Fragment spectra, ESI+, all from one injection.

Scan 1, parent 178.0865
strong (>30%): 132.0809 [C9H10N+] 160.0759 [C10H10NO+]
medium (5-30%): 118.0653 [C8H8N+] 132.0446 [C8H6NO+] 178.0865 [C10H12NO2+ (precursor)]
weak (<5%): 142.0653 [C10H8N+]
What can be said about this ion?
Ion C10H12NO2+, likely [M+H]+ of C10H11NO2; structure open. (p = 0.90). tR 3.4 min.
Candidates for C10H11NO2 [M+H]+, with the chance of each: 3-(2-hydroxyethyl)-1,3-dihydroindol-2-one, O=C1Nc2ccccc2C1CCO (9%); 3-hydroxy-1,3,4,5-tetrahydro-1-benzazepin-2-one, O=C1Nc2ccccc2CCC1O (8%); 3a-Hydroxyfuroindoline, OC12CCOC1Nc1ccccc12 (4%); CC1c2ccccc2NC(=O)C1O (in silico) (3%); other (76%)

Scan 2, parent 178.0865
strong (>30%): 132.0809 [C9H10N+] 160.0760 [C10H10NO+]
medium (5-30%): 118.0653 [C8H8N+] 132.0446 [C8H6NO+] 178.0865 [C10H12NO2+ (precursor)]
weak (<5%): 142.0655 [C10H8N+]
Which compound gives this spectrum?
Ion C10H12NO2+, likely [M+H]+ of C10H11NO2; structure open. (p = 0.90). tR 3.5 min.
Candidates for C10H11NO2 [M+H]+, with the chance of each: 3-(2-hydroxyethyl)-1,3-dihydroindol-2-one, O=C1Nc2ccccc2C1CCO (9%); 3-hydroxy-1,3,4,5-tetrahydro-1-benzazepin-2-one, O=C1Nc2ccccc2CCC1O (8%); 3a-Hydroxyfuroindoline, OC12CCOC1Nc1ccccc12 (4%); CC1c2ccccc2NC(=O)C1O (in silico) (3%); other (76%)

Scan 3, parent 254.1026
strong (>30%): 81.0338 [C5H5O+] 188.0708 [C11H10NO2+] 206.0815 [C11H12NO3+] 218.0815 [C12H12NO3+]
medium (5-30%): 108.0445 [C6H6NO+] 122.0606 [C7H8NO+] 134.0609 [C8H8NO+] 138.0557 [C7H8NO2+] 144.0814 [C10H10N+] 160.0758 [C10H10NO+] 162.0561 [C9H8NO2+] 164.0708 [C9H10NO2+] 172.0758 [C11H10NO+] 190.0865 [C11H12NO2+] 200.0713 [C12H10NO2+] 208.0983 236.0918 [C12H14NO4+] 254.1038 [C12H16NO5+ (precursor)]
What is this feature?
Ion C12H16NO5+, likely [M+H]+ of C12H15NO5; structure open. (p = 0.71). tR 3.5 min.
Candidates for C12H15NO5 [M+H]+, with the chance of each: O=Cc1ccc2n1CC1(CC(O)C(CO)O1)OC2 (27%); O=Cc1ccc2n1CC1(CC(O)C(O)CO1)OC2 (15%); O=Cc1ccc2n1CC1(CC2)OC(O)C(CO)O1 (5%); other (53%)

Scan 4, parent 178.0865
strong (>30%): 132.0810 [C9H10N+] 160.0759 [C10H10NO+]
medium (5-30%): 118.0654 [C8H8N+] 132.0446 [C8H6NO+] 178.0865 [C10H12NO2+ (precursor)]
weak (<5%): 142.0656 [C10H8N+]
Annotation?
Ion C10H12NO2+, likely [M+H]+ of C10H11NO2; structure open. (p = 0.90). tR 3.6 min.
Candidates for C10H11NO2 [M+H]+, with the chance of each: 3-(2-hydroxyethyl)-1,3-dihydroindol-2-one, O=C1Nc2ccccc2C1CCO (9%); 3-hydroxy-1,3,4,5-tetrahydro-1-benzazepin-2-one, O=C1Nc2ccccc2CCC1O (8%); 3a-Hydroxyfuroindoline, OC12CCOC1Nc1ccccc12 (4%); CC1c2ccccc2NC(=O)C1O (in silico) (3%); other (76%)

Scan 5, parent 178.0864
strong (>30%): 132.0810 [C9H10N+] 160.0759 [C10H10NO+]
medium (5-30%): 118.0653 [C8H8N+] 122.0603 [C7H8NO+] 132.0445 [C8H6NO+] 150.0916 [C9H12NO+] 178.0864 [C10H12NO2+ (precursor)]
Which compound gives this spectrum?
Ion C10H12NO2+, likely [M+H]+ of C10H11NO2; structure open. (p = 0.90). tR 3.6 min.
Candidates for C10H11NO2 [M+H]+, with the chance of each: 3-(2-hydroxyethyl)-1,3-dihydroindol-2-one, O=C1Nc2ccccc2C1CCO (9%); 3-hydroxy-1,3,4,5-tetrahydro-1-benzazepin-2-one, O=C1Nc2ccccc2CCC1O (8%); 3a-Hydroxyfuroindoline, OC12CCOC1Nc1ccccc12 (4%); CC1c2ccccc2NC(=O)C1O (in silico) (3%); other (76%)

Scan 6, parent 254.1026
strong (>30%): 81.0338 [C5H5O+] 172.0760 [C11H10NO+] 188.0709 [C11H10NO2+] 190.0866 [C11H12NO2+] 206.0815 [C11H12NO3+] 218.0816 [C12H12NO3+]
medium (5-30%): 108.0444 [C6H6NO+] 134.0602 [C8H8NO+] 136.0757 [C8H10NO+] 138.0554 [C7H8NO2+] 148.0762 [C9H10NO+] 160.0759 [C10H10NO+] 162.0551 [C9H8NO2+] 164.0713 [C9H10NO2+] 200.0710 [C12H10NO2+] 208.0971 [C11H14NO3+] 236.0918 [C12H14NO4+] 254.1031 [C12H16NO5+ (precursor)]
Identity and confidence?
Ion C12H16NO5+, likely [M+H]+ of C12H15NO5; structure open. (p = 0.71). tR 3.9 min.
Candidates for C12H15NO5 [M+H]+, with the chance of each: O=Cc1ccc2n1CC1(CC(O)C(CO)O1)OC2 (27%); O=Cc1ccc2n1CC1(CC(O)C(O)CO1)OC2 (15%); O=Cc1ccc2n1CC1(CC2)OC(O)C(CO)O1 (5%); other (53%)

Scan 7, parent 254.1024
strong (>30%): 81.0337 [C5H5O+] 188.0708 [C11H10NO2+] 190.0863 [C11H12NO2+] 206.0814 [C11H12NO3+] 218.0815 [C12H12NO3+] 254.1030 [C12H16NO5+ (precursor)]
medium (5-30%): 108.0445 [C6H6NO+] 134.0601 [C8H8NO+] 138.0558 [C7H8NO2+] 148.0761 [C9H10NO+] 160.0757 [C10H10NO+] 162.0552 [C9H8NO2+] 162.0914 [C10H12NO+] 164.0709 [C9H10NO2+] 172.0759 [C11H10NO+] 200.0710 [C12H10NO2+] 208.0973 [C11H14NO3+] 236.0918 [C12H14NO4+]
Identity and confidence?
Ion C12H16NO5+, likely [M+H]+ of C12H15NO5; structure open. (p = 0.71). tR 4.0 min.
Candidates for C12H15NO5 [M+H]+, with the chance of each: O=Cc1ccc2n1CC1(CC(O)C(CO)O1)OC2 (27%); O=Cc1ccc2n1CC1(CC(O)C(O)CO1)OC2 (15%); O=Cc1ccc2n1CC1(CC2)OC(O)C(CO)O1 (5%); other (53%)

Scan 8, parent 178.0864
strong (>30%): 160.0759 [C10H10NO+]
medium (5-30%): 132.0446 [C8H6NO+] 132.0810 [C9H10N+] 178.0865 [C10H12NO2+ (precursor)]
weak (<5%): 118.0653 [C8H8N+]
Identity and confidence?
Ion C10H12NO2+, likely [M+H]+ of C10H11NO2; structure open. (p = 0.90). tR 4.0 min.
Candidates for C10H11NO2 [M+H]+, with the chance of each: 3-(2-hydroxyethyl)-1,3-dihydroindol-2-one, O=C1Nc2ccccc2C1CCO (9%); 3-hydroxy-1,3,4,5-tetrahydro-1-benzazepin-2-one, O=C1Nc2ccccc2CCC1O (8%); 3a-Hydroxyfuroindoline, OC12CCOC1Nc1ccccc12 (4%); CC1c2ccccc2NC(=O)C1O (in silico) (3%); other (76%)

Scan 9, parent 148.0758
strong (>30%): 130.0653 [C9H8N+] 148.0759 [C9H10NO+ (precursor)]
medium (5-30%): 55.0184 [C3H3O+] 97.0077 106.0653 [C7H8N+] 120.0809 [C8H10N+] 130.0083
weak (<5%): 120.0239
Annotation?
Ion C9H10NO+, likely [M+H]+ of C9H9NO; structure open. (p = 0.75). tR 4.0 min.

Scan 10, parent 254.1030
strong (>30%): 81.0338 [C5H5O+] 172.0760 [C11H10NO+] 188.0709 [C11H10NO2+] 190.0864 [C11H12NO2+] 206.0814 [C11H12NO3+] 218.0817 [C12H12NO3+]
medium (5-30%): 108.0445 [C6H6NO+] 134.0600 [C8H8NO+] 136.0762 [C8H10NO+] 138.0554 [C7H8NO2+] 144.0814 [C10H10N+] 148.0759 [C9H10NO+] 160.0758 [C10H10NO+] 162.0554 [C9H8NO2+] 162.0916 [C10H12NO+] 164.0707 [C9H10NO2+] 236.0926 [C12H14NO4+] 254.1023 [C12H16NO5+ (precursor)]
Annotation?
Ion C12H16NO5+, likely [M+H]+ of C12H15NO5; structure open. (p = 0.71). tR 4.0 min.
Candidates for C12H15NO5 [M+H]+, with the chance of each: O=Cc1ccc2n1CC1(CC(O)C(CO)O1)OC2 (27%); O=Cc1ccc2n1CC1(CC(O)C(O)CO1)OC2 (15%); O=Cc1ccc2n1CC1(CC2)OC(O)C(CO)O1 (5%); other (53%)

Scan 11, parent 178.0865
strong (>30%): 160.0758 [C10H10NO+]
medium (5-30%): 132.0445 [C8H6NO+] 132.0809 [C9H10N+] 178.0864 [C10H12NO2+ (precursor)]
weak (<5%): 118.0652 [C8H8N+]
Which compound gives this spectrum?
Ion C10H12NO2+, likely [M+H]+ of C10H11NO2; structure open. (p = 0.90). tR 4.1 min.
Candidates for C10H11NO2 [M+H]+, with the chance of each: 3-(2-hydroxyethyl)-1,3-dihydroindol-2-one, O=C1Nc2ccccc2C1CCO (9%); 3-hydroxy-1,3,4,5-tetrahydro-1-benzazepin-2-one, O=C1Nc2ccccc2CCC1O (8%); 3a-Hydroxyfuroindoline, OC12CCOC1Nc1ccccc12 (4%); CC1c2ccccc2NC(=O)C1O (in silico) (3%); other (76%)

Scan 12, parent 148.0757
strong (>30%): 130.0653 [C9H8N+] 148.0759 [C9H10NO+ (precursor)]
medium (5-30%): 55.0184 [C3H3O+] 97.0077 106.0653 [C7H8N+] 120.0808 [C8H10N+] 130.0080
What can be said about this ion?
Ion C9H10NO+, likely [M+H]+ of C9H9NO; structure open. (p = 0.75). tR 4.2 min.

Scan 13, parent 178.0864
strong (>30%): 160.0759 [C10H10NO+]
medium (5-30%): 132.0445 [C8H6NO+] 132.0809 [C9H10N+] 178.0864 [C10H12NO2+ (precursor)]
Annotation?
Ion C10H12NO2+, likely [M+H]+ of C10H11NO2; structure open. (p = 0.90). tR 4.2 min.
Candidates for C10H11NO2 [M+H]+, with the chance of each: 3-(2-hydroxyethyl)-1,3-dihydroindol-2-one, O=C1Nc2ccccc2C1CCO (9%); 3-hydroxy-1,3,4,5-tetrahydro-1-benzazepin-2-one, O=C1Nc2ccccc2CCC1O (8%); 3a-Hydroxyfuroindoline, OC12CCOC1Nc1ccccc12 (4%); CC1c2ccccc2NC(=O)C1O (in silico) (3%); other (76%)

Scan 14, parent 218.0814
strong (>30%): 95.0493 [C6H7O+] 144.0810 [C10H10N+] 172.0760 [C11H10NO+] 190.0865 [C11H12NO2+] 200.0709 [C12H10NO2+] 218.0816 [C12H12NO3+ (precursor)]
medium (5-30%): 111.0445 [C6H7O2+] 128.9511 130.0654 [C9H8N+] 143.0733 146.0602 [C9H8NO+] 154.0653 [C11H8N+] 160.0758 [C10H10NO+] 162.0917 [C10H12NO+] 176.0708 [C10H10NO2+] 176.9720 182.0604 [C12H8NO+] 188.0709 [C11H10NO2+]
What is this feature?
Composition C12H12NO3+; not identified further. (p = 0.99). tR 4.3 min.
Candidates for C12H13NO4 [M+H-H2O]+, with the chance of each: O=Cc1ccc(CO)n1Cc1ccc(CO)o1 (30%); other (70%)

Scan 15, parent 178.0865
strong (>30%): 160.0760 [C10H10NO+]
medium (5-30%): 132.0446 [C8H6NO+] 132.0810 [C9H10N+] 178.0865 [C10H12NO2+ (precursor)]
weak (<5%): 118.0653 [C8H8N+]
Which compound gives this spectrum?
Ion C10H12NO2+, likely [M+H]+ of C10H11NO2; structure open. (p = 0.90). tR 4.3 min.
Candidates for C10H11NO2 [M+H]+, with the chance of each: 3-(2-hydroxyethyl)-1,3-dihydroindol-2-one, O=C1Nc2ccccc2C1CCO (9%); 3-hydroxy-1,3,4,5-tetrahydro-1-benzazepin-2-one, O=C1Nc2ccccc2CCC1O (8%); 3a-Hydroxyfuroindoline, OC12CCOC1Nc1ccccc12 (4%); CC1c2ccccc2NC(=O)C1O (in silico) (3%); other (76%)

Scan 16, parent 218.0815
strong (>30%): 95.0493 [C6H7O+] 144.0811 [C10H10N+] 172.0759 [C11H10NO+] 176.0710 [C10H10NO2+] 176.9721 190.0864 [C11H12NO2+] 200.0708 [C12H10NO2+] 218.0817 [C12H12NO3+ (precursor)]
medium (5-30%): 128.9510 130.0653 [C9H8N+] 146.0600 [C9H8NO+] 154.0650 [C11H8N+] 162.0916 [C10H12NO+] 170.0606 [C11H8NO+] 182.0606 [C12H8NO+] 188.0707 [C11H10NO2+] 194.9433 200.1287
Annotation?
Composition C12H12NO3+; not identified further. (p = 0.99). tR 4.3 min.
Candidates for C12H13NO4 [M+H-H2O]+, with the chance of each: O=Cc1ccc(CO)n1Cc1ccc(CO)o1 (30%); other (70%)

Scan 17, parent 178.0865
strong (>30%): 160.0760 [C10H10NO+] 178.0865 [C10H12NO2+ (precursor)]
medium (5-30%): 118.0651 [C8H8N+] 132.0446 [C8H6NO+] 132.0810 [C9H10N+]
Which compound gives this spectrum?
Ion C10H12NO2+, likely [M+H]+ of C10H11NO2; structure open. (p = 0.90). tR 4.4 min.
Candidates for C10H11NO2 [M+H]+, with the chance of each: 3-(2-hydroxyethyl)-1,3-dihydroindol-2-one, O=C1Nc2ccccc2C1CCO (9%); 3-hydroxy-1,3,4,5-tetrahydro-1-benzazepin-2-one, O=C1Nc2ccccc2CCC1O (8%); 3a-Hydroxyfuroindoline, OC12CCOC1Nc1ccccc12 (4%); CC1c2ccccc2NC(=O)C1O (in silico) (3%); other (76%)

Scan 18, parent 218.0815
strong (>30%): 95.0493 [C6H7O+] 144.0810 [C10H10N+] 172.0759 [C11H10NO+] 176.9720 190.0863 [C11H12NO2+] 200.0707 [C12H10NO2+] 218.0816 [C12H12NO3+ (precursor)]
medium (5-30%): 62.0606 128.9508 130.0655 [C9H8N+] 146.0603 [C9H8NO+] 154.0651 [C11H8N+] 158.0604 [C10H8NO+] 162.0914 [C10H12NO+] 176.0710 [C10H10NO2+] 182.0608 [C12H8NO+] 188.0707 [C11H10NO2+] 194.9429
What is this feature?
Composition C12H12NO3+; not identified further. (p = 0.99). tR 4.4 min.

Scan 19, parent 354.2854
strong (>30%): 59.0498 [C3H7O+] 117.0911 [C6H13O2+]
medium (5-30%): 57.0341 [C3H5O+] 175.1334 [C9H19O3+] 309.2280 [C15H33O6+]
Which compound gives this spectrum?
Ion C17H40NO6+, likely [M+NH4]+ of C17H36O6; structure open. (p = 0.97). tR 5.8 min.
Candidates for C17H36O6 [M+NH4]+, with the chance of each: CCOCC(C)OCC(C)OCC(C)OCC(C)OCC(C)O (46%); CCOC(C)COC(C)COC(C)COC(C)COC(C)CO (29%); other (25%)

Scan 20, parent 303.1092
strong (>30%): 303.1093 [C14H15N4O4+ (precursor)]
medium (5-30%): 229.0723 [C11H9N4O2+] 257.0673 [C12H9N4O3+] 271.0847 272.0908 [C13H12N4O3+•]
weak (<5%): 75.0444 [C3H7O2+] 200.0827 [C11H10N3O+] 228.0645 243.0891 256.0597 257.0948 273.0979 [C13H13N4O3+] 276.0985 [C13H14N3O4+] 285.1055
What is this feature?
Ion C14H15N4O4+; neutral C14H14N4O4, RDBE 10; structure open. tR 5.8 min.

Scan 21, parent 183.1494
strong (>30%): 72.0812 [C4H10N+] 100.0758 [C5H10NO+]
medium (5-30%): 57.0705 [C4H9+] 156.1385 [C9H18NO+]
weak (<5%): 83.0494 [C5H7O+]
Best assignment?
Composition C10H19N2O+; not identified further. (p = 1.00). tR 5.8 min.

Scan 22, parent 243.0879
strong (>30%): 243.0880 [C12H11N4O2+ (precursor)]
medium (5-30%): 172.0871 [C10H10N3+] 216.0771 [C11H10N3O2+]
weak (<5%): 174.1030 190.0974 198.0661 [C11H8N3O+] 200.0820 [C11H10N3O+] 218.0927
What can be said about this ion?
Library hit: lumichrome; C12H10N4O2; [M+H]+; [nH]1c(=O)[nH]c(=O)c2nc3cc(C)c(C)cc3nc12. Isomers are not excluded. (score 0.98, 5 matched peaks). tR 5.8 min.

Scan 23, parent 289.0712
strong (>30%): 153.0185 [C7H5O4+] 163.0393 [C9H7O3+] 289.0710 [C15H13O6+ (precursor)]
medium (5-30%): 145.0289 [C9H5O2+] 179.0337 [C9H7O4+]
weak (<5%): 135.0439 [C8H7O2+] 137.0601 171.0289 [C7H7O5+] 271.0608 [C15H11O5+]
Which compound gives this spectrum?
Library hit: Eriodictyol; C15H12O6; [M+H]+; c1c(O)cc(O)c2c1OC(c1ccc(O)c(O)c1)CC2=O. The spectrum does not separate it from O=C1c2cc(O)cc(O)c2OCC1c1ccc(O)c(O)c1. tR 6.9 min.

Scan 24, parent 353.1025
strong (>30%): 137.0233 [C7H5O3+] 151.0392 [C8H7O3+] 185.0600 [C12H9O2+] 335.0932
medium (5-30%): 135.0447 [C8H7O2+] 173.0601 [C11H9O2+] 186.0680 [C12H10O2+•] 215.0708 [C13H11O3+] 235.0765 [C16H11O2+] 247.0760 [C17H11O2+] 263.0719 277.0875 278.0590 282.0525 293.0821 [C18H13O4+] 305.0815 [C19H13O4+] 323.0925 [C19H15O5+] 353.1037 [C20H17O6+ (precursor)]
Identity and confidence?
Composition C20H17O6+; not identified further. (p = 1.00). tR 6.9 min.

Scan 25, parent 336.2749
strong (>30%): 57.0341 [C3H5O+] 59.0497 [C3H7O+] 157.1225 [C9H17O2+] 291.2172 [C15H31O5+]
medium (5-30%): 81.0701 [C6H9+] 99.0805 [C6H11O+] 101.0963 [C6H13O+] 115.0755 [C6H11O2+] 117.0911 [C6H13O2+] 175.1334 [C9H19O3+] 336.2746 [C17H38NO5+ (precursor)]
weak (<5%): 97.0645 [C6H9O+]
What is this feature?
Composition C17H38NO5+; not identified further. Likely class: Organooxygen compounds. (p = 0.95). tR 7.5 min.

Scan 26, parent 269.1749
strong (>30%): 67.0547 [C5H7+] 79.0546 [C6H7+] 81.0702 [C6H9+] 93.0701 [C7H9+] 107.0858 [C8H11+] 149.1328 [C11H17+] 159.1171 [C12H15+] 269.1747 [C15H25O4+ (precursor)]
medium (5-30%): 57.0341 [C3H5O+] 69.0704 [C5H9+] 83.0861 [C6H11+] 91.0543 [C7H7+] 95.0856 [C7H11+] 121.1014 [C9H13+] 133.1014 [C10H13+] 135.1171 [C10H15+] 177.1275 [C12H17O+] 195.1385 [C12H19O2+]
What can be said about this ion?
Composition C15H25O4+; not identified further. (p = 1.00). tR 7.6 min.

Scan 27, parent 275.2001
strong (>30%): 275.2010 [C18H27O2+ (precursor)]
medium (5-30%): 81.0700 [C6H9+] 91.0545 [C7H7+] 93.0697 [C7H9+] 95.0858 [C7H11+] 105.0702 [C8H9+] 119.0858 [C9H11+] 131.0853 [C10H11+] 133.1013 [C10H13+] 145.1015 [C11H13+] 147.1168 [C11H15+] 149.0962 [C10H13O+] 159.1174 [C12H15+] 185.1330 [C14H17+] 239.1786 257.1907 [C18H25O+]
weak (<5%): 79.0545 [C6H7+] 163.1122 [C11H15O+]
Best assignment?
Composition C18H27O2+; not identified further. Likely class: Fatty Acyls. May be an in-source fragment. (p = 1.00). tR 7.7 min.

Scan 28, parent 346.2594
strong (>30%): 67.0547 [C5H7+] 81.0702 [C6H9+] 107.0857 [C8H11+] 109.1013 [C8H13+] 149.1327 [C11H17+] 155.1068 [C9H15O2+] 173.1177 [C9H17O3+] 195.1379 275.2009 [C18H27O2+]
medium (5-30%): 69.0703 [C5H9+] 79.0545 [C6H7+] 93.0700 [C7H9+] 95.0856 [C7H11+] 97.1012 [C7H13+] 125.0960 [C8H13O+] 133.1015 [C10H13+] 159.1169 [C12H15+] 213.1479
Which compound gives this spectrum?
Ion C18H36NO5+, likely [M+NH4]+ of C18H32O5; structure open. Likely class: Fatty Acyls. (p = 0.99). tR 7.7 min.

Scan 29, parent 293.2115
strong (>30%): 81.0701 [C6H9+] 275.2009 [C18H27O2+]
medium (5-30%): 67.0546 [C5H7+] 69.0703 [C5H9+] 79.0545 [C6H7+] 91.0543 [C7H7+] 93.0700 [C7H9+] 95.0856 [C7H11+] 105.0700 [C8H9+] 107.0856 [C8H11+] 119.0857 [C9H11+] 121.1013 [C9H13+] 133.1013 [C10H13+] 145.1013 [C11H13+] 147.1169 [C11H15+] 149.0963 [C10H13O+] 257.1902 [C18H25O+] 293.2114 [C18H29O3+ (precursor)]
Identity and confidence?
Composition C18H29O3+; not identified further. May be an in-source fragment. (p = 1.00). tR 7.7 min.

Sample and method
Instrument: Q Exactive
Sample: method: reverse phase C18, positive ESI, Q Exactive; material: Buns; extract: methanol-water 1:1
Study: Burger ingredients common human diet
